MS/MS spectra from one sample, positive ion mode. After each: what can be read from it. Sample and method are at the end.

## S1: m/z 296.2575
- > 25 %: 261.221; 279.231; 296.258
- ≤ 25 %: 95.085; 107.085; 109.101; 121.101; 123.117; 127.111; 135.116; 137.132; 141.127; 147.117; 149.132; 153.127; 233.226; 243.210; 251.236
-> The ion is C18H34NO2+. (p = 1.00). tR 9.6 min.
Peaks: 95.085 = C7H11+; 107.085 = C8H11+; 109.101 = C8H13+; 121.101 = C9H13+; 123.117 = C9H15+; 127.111 = C8H15O+; 135.116 = C10H15+; 137.132 = C10H17+; 141.127 = C9H17O+; 147.117 = C11H15+; 149.132 = C11H17+; 153.127 = C10H17O+; 233.226 = C17H29+ (loss of CH5NO2); 243.210 = C18H27+ (loss of 2 H2O + NH3); 251.236 = C17H31O+ (loss of CH3NO); 261.221 = C18H29O+ (loss of H2O + NH3); 279.231 = C18H31O2+ (loss of NH3); 296.258 = C18H34NO2+ (precursor)

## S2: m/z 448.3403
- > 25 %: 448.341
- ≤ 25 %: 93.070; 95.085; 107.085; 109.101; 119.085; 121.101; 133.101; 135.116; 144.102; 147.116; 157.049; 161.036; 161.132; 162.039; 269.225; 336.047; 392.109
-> The ion is C27H46NO4+. (p = 1.00). tR 14.6 min.
Peaks: 93.070 = C7H9+; 95.085 = C7H11+; 107.085 = C8H11+; 109.101 = C8H13+; 119.085 = C9H11+; 121.101 = C9H13+; 133.101 = C10H13+; 135.116 = C10H15+; 144.102 = C7H14NO2+; 147.116 = C11H15+; 157.049 = C7H9O4+; 161.132 = C12H17+; 269.225 = C20H29+; 448.341 = C27H46NO4+ (precursor)

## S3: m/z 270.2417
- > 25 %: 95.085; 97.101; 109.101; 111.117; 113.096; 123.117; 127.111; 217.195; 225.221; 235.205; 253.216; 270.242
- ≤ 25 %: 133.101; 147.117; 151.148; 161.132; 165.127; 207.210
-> The ion is C16H32NO2+. (p = 0.99). tR 10.5 min.
Peaks: 95.085 = C7H11+; 97.101 = C7H13+; 109.101 = C8H13+; 111.117 = C8H15+; 113.096 = C7H13O+; 123.117 = C9H15+; 127.111 = C8H15O+; 133.101 = C10H13+; 147.117 = C11H15+; 151.148 = C11H19+; 207.210 = C15H27+ (loss of CH5NO2); 217.195 = C16H25+ (loss of 2 H2O + NH3); 225.221 = C15H29O+ (loss of CH3NO); 235.205 = C16H27O+ (loss of H2O + NH3); 253.216 = C16H29O2+ (loss of NH3); 270.242 = C16H32NO2+ (precursor)

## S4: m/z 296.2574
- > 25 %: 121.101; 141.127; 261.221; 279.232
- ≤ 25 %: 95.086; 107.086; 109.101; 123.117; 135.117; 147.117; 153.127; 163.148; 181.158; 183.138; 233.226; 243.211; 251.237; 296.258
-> The ion is C18H34NO2+. (p = 1.00). tR 12.7 min.
Peaks: 95.086 = C7H11+; 107.086 = C8H11+; 109.101 = C8H13+; 121.101 = C9H13+; 123.117 = C9H15+; 135.117 = C10H15+; 141.127 = C9H17O+; 147.117 = C11H15+; 153.127 = C10H17O+; 163.148 = C12H19+; 181.158 = C12H21O+; 183.138 = C11H19O2+; 233.226 = C17H29+ (loss of CH5NO2); 243.211 = C18H27+ (loss of 2 H2O + NH3); 251.237 = C17H31O+ (loss of CH3NO); 261.221 = C18H29O+ (loss of H2O + NH3); 279.232 = C18H31O2+ (loss of NH3); 296.258 = C18H34NO2+ (precursor)

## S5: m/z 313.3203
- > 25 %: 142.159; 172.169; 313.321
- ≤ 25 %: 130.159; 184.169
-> Ion C19H41N2O+, likely [M+H]+ of C19H40N2O; structure open. Class: Carboxylic acids and derivatives. (p = 1.00). tR 11.2 min.
Peaks: 130.159 = C8H20N+; 142.159 = C9H20N+; 172.169 = C10H22NO+; 313.321 = C19H41N2O+ (precursor)
Chance of each structure for C19H40N2O [M+H]+: CCCCCCCCNCCC(=O)NCCCCCCCC (in silico) (0.10); not listed (0.90)

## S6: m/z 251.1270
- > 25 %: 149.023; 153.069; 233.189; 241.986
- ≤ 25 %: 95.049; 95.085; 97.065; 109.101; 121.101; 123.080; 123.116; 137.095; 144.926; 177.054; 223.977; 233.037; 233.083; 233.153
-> Ion C14H19O4+, likely [M+H]+ of C14H18O4; structure open. Class: Benzene and substituted derivatives. (p = 0.91). tR 9.4 min.
Peaks: 95.049 = C6H7O+; 95.085 = C7H11+; 97.065 = C6H9O+; 109.101 = C8H13+; 121.101 = C9H13+; 123.080 = C8H11O+; 123.116 = C9H15+; 137.095 = C9H13O+; 149.023 = C8H5O3+; 153.069 = C12H9+ (loss of C2H10O4); 177.054 = C10H9O3+ (loss of C4H10O)

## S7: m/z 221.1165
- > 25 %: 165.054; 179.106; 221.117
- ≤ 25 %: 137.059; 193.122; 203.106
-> The ion is C13H17O3+. (p = 1.00). tR 11.5 min.
Peaks: 137.059 = C8H9O2+ (loss of C5H8O); 165.054 = C9H9O3+ (loss of C4H8); 179.106 = C11H15O2+ (loss of C2H2O); 193.122 = C12H17O2+ (loss of CO); 203.106 = C13H15O2+ (loss of H2O); 221.117 = C13H17O3+ (precursor)

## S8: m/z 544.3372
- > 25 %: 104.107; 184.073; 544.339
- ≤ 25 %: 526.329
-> LPC 20:4, C28H50NO7P, [M+H]+; lysophosphatidylcholine by its class-specific fragments. Double-bond position and branching are not determined. tR 15.3 min.
Peaks: 104.107 = C5H14NO+; 184.073 = C5H15NO4P+; 526.329 = C28H49NO6P+ (loss of H2O); 544.339 = C28H51NO7P+ (precursor)

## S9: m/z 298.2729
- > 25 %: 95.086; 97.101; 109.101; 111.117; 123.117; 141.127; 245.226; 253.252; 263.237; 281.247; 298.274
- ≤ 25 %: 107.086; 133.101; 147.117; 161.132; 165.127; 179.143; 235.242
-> The ion is C18H36NO2+. (p = 0.98). tR 14.4 min.
Peaks: 95.086 = C7H11+; 97.101 = C7H13+; 107.086 = C8H11+; 109.101 = C8H13+; 111.117 = C8H15+; 123.117 = C9H15+; 133.101 = C10H13+; 141.127 = C9H17O+; 147.117 = C11H15+; 161.132 = C12H17+; 235.242 = C17H31+ (loss of CH5NO2); 245.226 = C18H29+ (loss of 2 H2O + NH3); 253.252 = C17H33O+ (loss of CH3NO); 263.237 = C18H31O+ (loss of H2O + NH3); 281.247 = C18H33O2+ (loss of NH3); 298.274 = C18H36NO2+ (precursor)

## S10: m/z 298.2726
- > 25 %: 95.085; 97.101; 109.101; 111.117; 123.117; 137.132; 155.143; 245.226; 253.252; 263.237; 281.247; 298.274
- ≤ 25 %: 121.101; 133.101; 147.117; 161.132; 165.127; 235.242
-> The ion is C18H36NO2+. Class: Fatty Acyls. (p = 1.00). tR 15.4 min.
Peaks: 95.085 = C7H11+; 97.101 = C7H13+; 109.101 = C8H13+; 111.117 = C8H15+; 121.101 = C9H13+; 123.117 = C9H15+; 133.101 = C10H13+; 137.132 = C10H17+; 147.117 = C11H15+; 155.143 = C10H19O+; 161.132 = C12H17+; 235.242 = C17H31+ (loss of CH5NO2); 245.226 = C18H29+ (loss of 2 H2O + NH3); 253.252 = C17H33O+ (loss of CH3NO); 263.237 = C18H31O+ (loss of H2O + NH3); 281.247 = C18H33O2+ (loss of NH3); 298.274 = C18H36NO2+ (precursor)

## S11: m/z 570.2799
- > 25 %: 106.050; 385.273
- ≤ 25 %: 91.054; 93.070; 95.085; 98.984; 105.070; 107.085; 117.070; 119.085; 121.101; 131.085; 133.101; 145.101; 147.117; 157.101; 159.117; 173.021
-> [M+H]+ of LPS 22:6, C28H44NO9P; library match, given at the level the spectrum supports. (lysophosphatidylserine). tR 11.1 min.
Peaks: 91.054 = C7H7+; 93.070 = C7H9+; 95.085 = C7H11+; 98.984 = H4O4P+; 105.070 = C8H9+; 106.050 = C3H8NO3+; 107.085 = C8H11+; 117.070 = C9H9+; 119.085 = C9H11+; 121.101 = C9H13+; 131.085 = C10H11+; 133.101 = C10H13+; 145.101 = C11H13+; 147.117 = C11H15+; 157.101 = C12H13+; 159.117 = C12H15+; 173.021 = C3H10O6P+; 385.273 = C25H37O3+

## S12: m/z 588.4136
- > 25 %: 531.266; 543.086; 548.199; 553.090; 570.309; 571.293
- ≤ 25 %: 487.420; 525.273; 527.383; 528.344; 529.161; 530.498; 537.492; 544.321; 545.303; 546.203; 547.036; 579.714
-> No confident match or formula. tR 13.5 min.

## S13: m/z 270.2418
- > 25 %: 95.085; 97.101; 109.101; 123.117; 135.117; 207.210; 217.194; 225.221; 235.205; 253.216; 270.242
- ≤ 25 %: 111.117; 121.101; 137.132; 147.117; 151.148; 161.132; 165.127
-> The ion is C16H32NO2+. (p = 0.99). tR 9.2 min.
Peaks: 95.085 = C7H11+; 97.101 = C7H13+; 109.101 = C8H13+; 111.117 = C8H15+; 121.101 = C9H13+; 123.117 = C9H15+; 135.117 = C10H15+; 137.132 = C10H17+; 147.117 = C11H15+; 151.148 = C11H19+; 207.210 = C15H27+ (loss of CH5NO2); 217.194 = C16H25+ (loss of 2 H2O + NH3); 225.221 = C15H29O+ (loss of CH3NO); 235.205 = C16H27O+ (loss of H2O + NH3); 253.216 = C16H29O2+ (loss of NH3); 270.242 = C16H32NO2+ (precursor)

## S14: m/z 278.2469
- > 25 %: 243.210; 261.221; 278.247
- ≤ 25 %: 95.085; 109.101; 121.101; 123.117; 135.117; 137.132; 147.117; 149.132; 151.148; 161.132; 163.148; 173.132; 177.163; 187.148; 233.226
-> The ion is C18H32NO+. (p = 0.98). tR 9.7 min.
Peaks: 95.085 = C7H11+; 109.101 = C8H13+; 121.101 = C9H13+; 123.117 = C9H15+; 135.117 = C10H15+; 137.132 = C10H17+; 147.117 = C11H15+; 149.132 = C11H17+; 151.148 = C11H19+; 161.132 = C12H17+; 163.148 = C12H19+; 177.163 = C13H21+; 233.226 = C17H29+ (loss of CH3NO); 243.210 = C18H27+ (loss of H2O + NH3); 261.221 = C18H29O+ (loss of NH3); 278.247 = C18H32NO+ (precursor)

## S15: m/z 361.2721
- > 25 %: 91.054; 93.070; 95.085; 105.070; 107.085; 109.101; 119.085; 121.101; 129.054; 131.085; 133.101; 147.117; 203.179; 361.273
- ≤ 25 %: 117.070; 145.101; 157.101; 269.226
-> The ion is C23H37O3+. (p = 1.00). tR 15.1 min.
Peaks: 91.054 = C7H7+; 93.070 = C7H9+; 95.085 = C7H11+; 105.070 = C8H9+; 107.085 = C8H11+; 109.101 = C8H13+; 117.070 = C9H9+; 119.085 = C9H11+; 121.101 = C9H13+; 129.054 = C6H9O3+; 131.085 = C10H11+; 133.101 = C10H13+; 145.101 = C11H13+; 147.117 = C11H15+; 157.101 = C12H13+; 203.179 = C15H23+; 269.226 = C20H29+ (loss of C3H8O3); 361.273 = C23H37O3+ (precursor)

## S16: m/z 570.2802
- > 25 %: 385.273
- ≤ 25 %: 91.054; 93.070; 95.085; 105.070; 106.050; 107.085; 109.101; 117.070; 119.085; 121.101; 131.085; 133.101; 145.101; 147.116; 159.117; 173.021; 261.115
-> [M+H]+ of LPS 22:6, C28H44NO9P; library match, given at the level the spectrum supports. The chain is known only by its carbons and double bonds. Compound class: lysophosphatidylserine. tR 10.1 min.
Peaks: 91.054 = C7H7+; 93.070 = C7H9+; 95.085 = C7H11+; 105.070 = C8H9+; 106.050 = C3H8NO3+; 107.085 = C8H11+; 109.101 = C8H13+; 117.070 = C9H9+; 119.085 = C9H11+; 121.101 = C9H13+; 131.085 = C10H11+; 133.101 = C10H13+; 145.101 = C11H13+; 147.116 = C11H15+; 159.117 = C12H15+; 173.021 = C3H10O6P+; 385.273 = C25H37O3+

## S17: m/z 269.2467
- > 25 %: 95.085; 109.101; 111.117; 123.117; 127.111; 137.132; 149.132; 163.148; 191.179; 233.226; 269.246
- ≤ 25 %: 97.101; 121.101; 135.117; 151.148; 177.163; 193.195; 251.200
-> Ion C17H33O2+, likely [M+H]+ of C17H32O2; structure open. (p = 0.85). tR 12.6 min.
Peaks: 95.085 = C7H11+; 97.101 = C7H13+; 109.101 = C8H13+; 111.117 = C8H15+; 121.101 = C9H13+; 123.117 = C9H15+; 127.111 = C8H15O+; 135.117 = C10H15+; 137.132 = C10H17+; 151.148 = C11H19+; 191.179 = C14H23+ (loss of C3H10O2); 193.195 = C14H25+ (loss of C3H8O2); 233.226 = C17H29+ (loss of 2 H2O); 269.246 = C17H33O2+ (precursor)

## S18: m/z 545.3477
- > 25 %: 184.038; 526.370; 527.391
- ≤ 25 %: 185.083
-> No confident match or formula. tR 14.2 min.

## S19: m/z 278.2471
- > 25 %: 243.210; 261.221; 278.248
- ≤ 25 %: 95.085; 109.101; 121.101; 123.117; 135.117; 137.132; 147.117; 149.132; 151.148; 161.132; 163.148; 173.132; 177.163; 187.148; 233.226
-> The ion is C18H32NO+. (p = 0.98). tR 8.6 min.
Peaks: 95.085 = C7H11+; 109.101 = C8H13+; 121.101 = C9H13+; 123.117 = C9H15+; 135.117 = C10H15+; 137.132 = C10H17+; 147.117 = C11H15+; 149.132 = C11H17+; 151.148 = C11H19+; 161.132 = C12H17+; 163.148 = C12H19+; 177.163 = C13H21+; 233.226 = C17H29+ (loss of CH3NO); 243.210 = C18H27+ (loss of H2O + NH3); 261.221 = C18H29O+ (loss of NH3); 278.248 = C18H32NO+ (precursor)

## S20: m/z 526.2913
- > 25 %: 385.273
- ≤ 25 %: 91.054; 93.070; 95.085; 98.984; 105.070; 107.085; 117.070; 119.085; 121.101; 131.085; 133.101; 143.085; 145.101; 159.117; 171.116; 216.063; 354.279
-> Lipid: LPE 22:6 (C27H44NO7P, [M+H]+). tR 15.4 min.
Peaks: 91.054 = C7H7+; 93.070 = C7H9+; 95.085 = C7H11+; 98.984 = H4O4P+; 105.070 = C8H9+; 107.085 = C8H11+; 117.070 = C9H9+; 119.085 = C9H11+; 121.101 = C9H13+; 131.085 = C10H11+; 133.101 = C10H13+; 143.085 = C11H11+; 145.101 = C11H13+; 159.117 = C12H15+; 171.116 = C13H15+; 216.063 = C5H15NO6P+; 354.279 = C24H36NO+; 385.273 = C25H37O3+

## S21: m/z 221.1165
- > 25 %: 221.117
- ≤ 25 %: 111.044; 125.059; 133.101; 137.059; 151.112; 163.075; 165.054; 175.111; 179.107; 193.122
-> The ion is C13H17O3+. (p = 1.00). tR 10.4 min.
Peaks: 125.059 = C7H9O2+ (loss of C6H8O); 133.101 = C10H13+ (loss of C3H4O3); 137.059 = C8H9O2+ (loss of C5H8O); 151.112 = C10H15O+ (loss of C3H2O2); 165.054 = C9H9O3+ (loss of C4H8); 175.111 = C12H15O+ (loss of CH2O2); 193.122 = C12H17O2+ (loss of CO); 221.117 = C13H17O3+ (precursor)

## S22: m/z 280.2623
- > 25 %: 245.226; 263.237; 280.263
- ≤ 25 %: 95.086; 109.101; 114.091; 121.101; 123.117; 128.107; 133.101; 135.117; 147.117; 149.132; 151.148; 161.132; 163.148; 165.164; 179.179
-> The ion is C18H34NO+. Class: Fatty Acyls. (p = 1.00). tR 15.2 min.
Peaks: 95.086 = C7H11+; 109.101 = C8H13+; 114.091 = C6H12NO+; 121.101 = C9H13+; 123.117 = C9H15+; 128.107 = C7H14NO+; 133.101 = C10H13+; 135.117 = C10H15+; 147.117 = C11H15+; 149.132 = C11H17+; 151.148 = C11H19+; 163.148 = C12H19+; 165.164 = C12H21+; 179.179 = C13H23+; 245.226 = C18H29+ (loss of H2O + NH3); 263.237 = C18H31O+ (loss of NH3); 280.263 = C18H34NO+ (precursor)

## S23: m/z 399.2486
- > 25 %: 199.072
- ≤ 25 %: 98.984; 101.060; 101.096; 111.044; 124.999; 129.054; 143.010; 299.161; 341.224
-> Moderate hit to Tri(butoxyethyl)phosphate, CCCCOCCOP(=O)(OCCOCCCC)OCCOCCCC; C18H39O7P as [M+H]+. The formula is firmer than the structure. Class: Organic acids and derivatives > Organic phosphoric acids and derivatives. tR 10.7 min.
Peaks: 124.999 = C2H6O4P+; 143.010 = C2H8O5P+; 199.072 = C6H16O5P+; 299.161 = C12H28O6P+

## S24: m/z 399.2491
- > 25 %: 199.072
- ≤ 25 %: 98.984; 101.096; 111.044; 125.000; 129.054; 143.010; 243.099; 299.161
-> Tentative: Tri(butoxyethyl)phosphate (C18H39O7P, [M+H]+), C(CCC)OCCOP(=O)(OCCOCCCC)OCCOCCCC, or a close isomer. Class: Organic acids and derivatives > Organic phosphoric acids and derivatives. tR 12.7 min.
Peaks: 125.000 = C2H6O4P+; 143.010 = C2H8O5P+; 199.072 = C6H16O5P+; 243.099 = C8H20O6P+; 299.161 = C12H28O6P+

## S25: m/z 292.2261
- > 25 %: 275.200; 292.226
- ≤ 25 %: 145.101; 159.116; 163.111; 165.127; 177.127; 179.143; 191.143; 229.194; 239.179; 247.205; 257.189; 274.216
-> The ion is C18H30NO2+. (p = 1.00). tR 8.5 min.
Peaks: 163.111 = C11H15O+; 165.127 = C11H17O+; 177.127 = C12H17O+; 179.143 = C12H19O+; 191.143 = C13H19O+; 229.194 = C17H25+ (loss of CH5NO2); 239.179 = C18H23+ (loss of 2 H2O + NH3); 247.205 = C17H27O+ (loss of CH3NO); 257.189 = C18H25O+ (loss of H2O + NH3); 274.216 = C18H28NO+ (loss of H2O); 275.200 = C18H27O2+ (loss of NH3); 292.226 = C18H30NO2+ (precursor)

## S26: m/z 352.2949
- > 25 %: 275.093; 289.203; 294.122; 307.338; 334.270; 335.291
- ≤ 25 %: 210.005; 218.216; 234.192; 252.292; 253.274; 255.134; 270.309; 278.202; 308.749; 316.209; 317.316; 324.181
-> No annotation. tR 9.7 min.

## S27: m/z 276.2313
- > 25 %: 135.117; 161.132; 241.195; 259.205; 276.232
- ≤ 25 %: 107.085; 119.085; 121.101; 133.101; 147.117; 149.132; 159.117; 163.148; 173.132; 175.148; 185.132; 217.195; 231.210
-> The ion is C18H30NO+. (p = 0.98). tR 8.7 min.
Peaks: 107.085 = C8H11+; 119.085 = C9H11+; 121.101 = C9H13+; 133.101 = C10H13+; 135.117 = C10H15+; 147.117 = C11H15+; 149.132 = C11H17+; 159.117 = C12H15+; 161.132 = C12H17+; 163.148 = C12H19+; 173.132 = C13H17+; 175.148 = C13H19+; 217.195 = C16H25+ (loss of C2H5NO); 231.210 = C17H27+ (loss of CH3NO); 241.195 = C18H25+ (loss of H2O + NH3); 259.205 = C18H27O+ (loss of NH3); 276.232 = C18H30NO+ (precursor)

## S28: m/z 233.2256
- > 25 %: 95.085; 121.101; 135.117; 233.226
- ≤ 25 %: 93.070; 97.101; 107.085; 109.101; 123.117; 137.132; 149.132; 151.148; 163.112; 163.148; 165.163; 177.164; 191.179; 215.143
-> The ion is C17H29+. (p = 1.00). tR 10.3 min.
Peaks: 93.070 = C7H9+; 95.085 = C7H11+; 97.101 = C7H13+; 107.085 = C8H11+; 109.101 = C8H13+; 121.101 = C9H13+; 123.117 = C9H15+; 135.117 = C10H15+ (loss of C7H14); 137.132 = C10H17+ (loss of C7H12); 149.132 = C11H17+ (loss of C6H12); 151.148 = C11H19+ (loss of C6H10); 163.148 = C12H19+ (loss of C5H10); 165.163 = C12H21+ (loss of C5H8); 177.164 = C13H21+ (loss of C4H8); 191.179 = C14H23+ (loss of C3H6); 233.226 = C17H29+ (precursor)
Chance of each structure for C17H30O [M+H-H2O]+: heptadeca-7,9,12-trien-6-ol, CCCCC=CCC=CC=CC(O)CCCCC (0.15); C=CCCCCCC(O)C=CC=CCCCCC (in silico) (0.03); not listed (0.82)

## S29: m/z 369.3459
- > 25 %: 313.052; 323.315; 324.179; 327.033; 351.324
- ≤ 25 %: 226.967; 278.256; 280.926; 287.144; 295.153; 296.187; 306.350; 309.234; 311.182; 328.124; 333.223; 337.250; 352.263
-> No annotation. tR 11.0 min.

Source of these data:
Source: Mus musculus
Instrument: LTQ Orbitrap Velos
Study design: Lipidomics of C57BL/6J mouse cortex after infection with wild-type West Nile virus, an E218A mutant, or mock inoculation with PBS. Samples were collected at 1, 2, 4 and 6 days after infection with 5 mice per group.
Sample: strain: C57BL/6J; time: 1 days; extract: MPLEx chloroform/methanol, lipid phase; treatment: mock (PBS); method: LC-MS/MS lipidomics, positive mode, C18 150 mm; material: brain cortex
Study: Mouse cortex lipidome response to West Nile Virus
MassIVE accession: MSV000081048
